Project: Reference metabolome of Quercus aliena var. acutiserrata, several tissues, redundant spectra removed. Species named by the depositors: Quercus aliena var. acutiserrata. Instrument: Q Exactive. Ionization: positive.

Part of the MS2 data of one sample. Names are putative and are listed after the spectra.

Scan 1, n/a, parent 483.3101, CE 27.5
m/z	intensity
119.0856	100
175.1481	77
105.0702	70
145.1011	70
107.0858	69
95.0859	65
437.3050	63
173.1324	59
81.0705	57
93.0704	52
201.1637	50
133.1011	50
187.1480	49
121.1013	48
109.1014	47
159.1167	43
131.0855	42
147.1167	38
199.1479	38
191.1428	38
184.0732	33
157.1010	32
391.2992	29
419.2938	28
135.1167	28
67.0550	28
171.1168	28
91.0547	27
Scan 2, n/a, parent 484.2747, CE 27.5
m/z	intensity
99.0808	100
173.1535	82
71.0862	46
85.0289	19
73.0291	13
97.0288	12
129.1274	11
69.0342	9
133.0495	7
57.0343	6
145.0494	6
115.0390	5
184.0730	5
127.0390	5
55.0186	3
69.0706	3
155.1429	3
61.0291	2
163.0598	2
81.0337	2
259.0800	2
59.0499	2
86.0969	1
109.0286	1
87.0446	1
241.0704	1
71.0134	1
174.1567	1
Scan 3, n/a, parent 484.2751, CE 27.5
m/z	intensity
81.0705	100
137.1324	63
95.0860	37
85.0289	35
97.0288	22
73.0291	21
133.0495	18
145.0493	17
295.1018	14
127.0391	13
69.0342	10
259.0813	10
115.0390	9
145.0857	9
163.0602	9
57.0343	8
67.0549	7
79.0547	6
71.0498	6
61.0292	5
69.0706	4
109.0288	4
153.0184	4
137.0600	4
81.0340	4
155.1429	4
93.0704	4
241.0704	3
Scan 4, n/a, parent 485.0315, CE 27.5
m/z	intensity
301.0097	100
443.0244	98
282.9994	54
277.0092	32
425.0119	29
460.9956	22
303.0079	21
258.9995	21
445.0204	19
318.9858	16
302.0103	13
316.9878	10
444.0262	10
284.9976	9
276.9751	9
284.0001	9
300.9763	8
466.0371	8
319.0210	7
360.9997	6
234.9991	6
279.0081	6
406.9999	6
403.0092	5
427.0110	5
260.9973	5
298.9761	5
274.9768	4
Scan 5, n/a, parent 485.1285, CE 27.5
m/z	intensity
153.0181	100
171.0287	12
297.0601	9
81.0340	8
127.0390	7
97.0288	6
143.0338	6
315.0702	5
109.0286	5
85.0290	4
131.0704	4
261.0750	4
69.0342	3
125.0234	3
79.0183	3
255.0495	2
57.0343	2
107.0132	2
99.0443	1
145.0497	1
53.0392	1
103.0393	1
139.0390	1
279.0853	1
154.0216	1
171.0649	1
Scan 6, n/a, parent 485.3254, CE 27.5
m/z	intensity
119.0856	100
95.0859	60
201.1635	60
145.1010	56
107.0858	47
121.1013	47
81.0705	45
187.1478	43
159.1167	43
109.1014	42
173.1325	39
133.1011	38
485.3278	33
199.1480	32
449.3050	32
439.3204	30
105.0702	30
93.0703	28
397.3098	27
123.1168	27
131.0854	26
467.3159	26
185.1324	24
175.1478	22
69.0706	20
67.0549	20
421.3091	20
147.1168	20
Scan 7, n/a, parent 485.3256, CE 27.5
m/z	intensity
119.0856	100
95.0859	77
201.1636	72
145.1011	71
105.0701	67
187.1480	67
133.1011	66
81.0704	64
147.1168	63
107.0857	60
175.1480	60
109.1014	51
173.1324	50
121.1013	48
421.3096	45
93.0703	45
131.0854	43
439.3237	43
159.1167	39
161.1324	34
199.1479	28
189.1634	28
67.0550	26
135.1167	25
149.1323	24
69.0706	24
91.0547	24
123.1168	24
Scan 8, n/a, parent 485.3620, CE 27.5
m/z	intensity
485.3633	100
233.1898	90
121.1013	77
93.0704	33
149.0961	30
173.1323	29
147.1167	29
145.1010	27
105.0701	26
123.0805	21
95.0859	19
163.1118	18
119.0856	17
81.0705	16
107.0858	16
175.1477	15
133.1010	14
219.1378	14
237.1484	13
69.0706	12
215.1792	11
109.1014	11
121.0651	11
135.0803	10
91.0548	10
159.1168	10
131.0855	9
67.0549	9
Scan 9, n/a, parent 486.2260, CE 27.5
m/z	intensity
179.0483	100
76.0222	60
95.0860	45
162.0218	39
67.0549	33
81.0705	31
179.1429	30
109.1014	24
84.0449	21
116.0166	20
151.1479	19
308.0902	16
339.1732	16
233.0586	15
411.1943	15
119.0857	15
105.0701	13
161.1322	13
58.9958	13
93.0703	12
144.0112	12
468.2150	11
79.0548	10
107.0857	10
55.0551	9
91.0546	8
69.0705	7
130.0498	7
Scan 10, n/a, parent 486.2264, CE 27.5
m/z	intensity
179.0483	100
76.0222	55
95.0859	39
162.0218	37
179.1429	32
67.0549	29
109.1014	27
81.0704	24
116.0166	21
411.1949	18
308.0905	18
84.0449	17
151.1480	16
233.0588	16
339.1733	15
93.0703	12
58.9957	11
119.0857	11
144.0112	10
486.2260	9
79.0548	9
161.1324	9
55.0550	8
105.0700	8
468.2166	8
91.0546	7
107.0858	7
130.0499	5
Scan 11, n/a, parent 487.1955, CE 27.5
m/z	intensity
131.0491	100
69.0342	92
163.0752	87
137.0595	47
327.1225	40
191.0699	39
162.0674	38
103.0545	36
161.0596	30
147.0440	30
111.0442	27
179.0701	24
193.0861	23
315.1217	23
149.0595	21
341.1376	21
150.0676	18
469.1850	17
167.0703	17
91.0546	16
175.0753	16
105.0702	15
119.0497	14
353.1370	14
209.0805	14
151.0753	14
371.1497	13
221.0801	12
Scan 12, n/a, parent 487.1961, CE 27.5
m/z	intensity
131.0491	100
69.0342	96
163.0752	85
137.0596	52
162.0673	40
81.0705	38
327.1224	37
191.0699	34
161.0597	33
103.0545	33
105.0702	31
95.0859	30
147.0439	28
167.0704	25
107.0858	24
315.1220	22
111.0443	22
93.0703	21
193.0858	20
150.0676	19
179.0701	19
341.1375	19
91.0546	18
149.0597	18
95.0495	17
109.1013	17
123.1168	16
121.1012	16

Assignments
1 (483.3101): Assigned ions: 175.1481 C13H19+, 119.0856 C9H11+. Formula only (level 4): ion C30H43O5+; adduct uncertain.
2 (484.2747): C21H42NO11+; most likely C21H38O11 as [M+NH4]+. No structure assigned.
3 (484.2751): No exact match. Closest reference: Linalyl beta-vicianoside, C=CC(C)(CCC=C(C)C)OC1OC(COC2OCC(O)C(O)C2O)C(O)C(O)C1O ([M+NH4]+ 466.2647), shifted by +18.0106 (+H2O). (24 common, 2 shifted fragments) Ion formula C21H42NO11+. The scaffold is a hypothesis.
4 (485.0315): Not annotated.
5 (485.1285): The ion is C21H25O13+.
6 (485.3254): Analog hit: Asiatic Acid | CC1CCC2(C(=O)O)CCC3(C)C(=CCC4C5(C)CC(O)C(O)C(C)(CO)C5CCC43C)C2C1C | [M+H-H2O]+ | delta +13.9793 | +O -H2. 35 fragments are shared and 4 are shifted. Ion formula C30H45O5+. Most simply CH2 oxidized to a carbonyl, position undetermined. The formula is firmer than the structure.
7 (485.3256): Fragment formulas: 201.1636 C15H21+, 187.1480 C14H19+, 145.1011 C11H13+, 119.0856 C9H11+, 105.0701 C8H9+, 95.0859 C7H11+. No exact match. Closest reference: Asiatic Acid, CC1CCC2(C(=O)O)CCC3(C)C(=CCC4C5(C)CC(O)C(O)C(C)(CO)C5CCC43C)C2C1C ([M+H-H2O]+ 471.3469), shifted by +13.9793 (+O -H2). (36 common, 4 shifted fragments) Ion formula C30H45O5+. Probably CH2 oxidized to a carbonyl; the site is not known.
8 (485.3620): The ion is C31H49O4+.
9 (486.2260): Fragment formulas: 179.0483 C5H11N2O3S+, 162.0218 C5H8NO3S+, 95.0860 C7H11+, 81.0705 C6H9+, 76.0222 C2H6NS+, 67.0549 C5H7+. C22H36N3O7S+; most likely C22H35N3O7S as [M+H]+. No structure assigned.
Candidates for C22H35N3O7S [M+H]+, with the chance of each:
11% CCCCCCCC=CC=CC(=O)NC(CCC(=O)NC(CS)C(=O)NCC(=O)O)C(=O)O (in silico)
3% CCCCCC=CC=CC(CC=O)SCC(NC(=O)CCC(N)C(=O)O)C(=O)NCC(=O)O (in silico)
86% not listed
10 (486.2264): Fragments: 179.0483 C5H11N2O3S+, 95.0859 C7H11+, 76.0222 C2H6NS+. C22H36N3O7S+; most likely C22H35N3O7S as [M+H]+. No structure assigned.
Candidates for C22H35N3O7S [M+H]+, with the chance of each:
11% CCCCCCCC=CC=CC(=O)NC(CCC(=O)NC(CS)C(=O)NCC(=O)O)C(=O)O (in silico)
3% CCCCCC=CC=CC(CC=O)SCC(NC(=O)CCC(N)C(=O)O)C(=O)NCC(=O)O (in silico)
86% not listed
11 (487.1955): Assigned ions: 131.0491 C9H7O+, 69.0342 C4H5O+. The ion is C26H31O9+.
12 (487.1961): The ion is C26H31O9+.
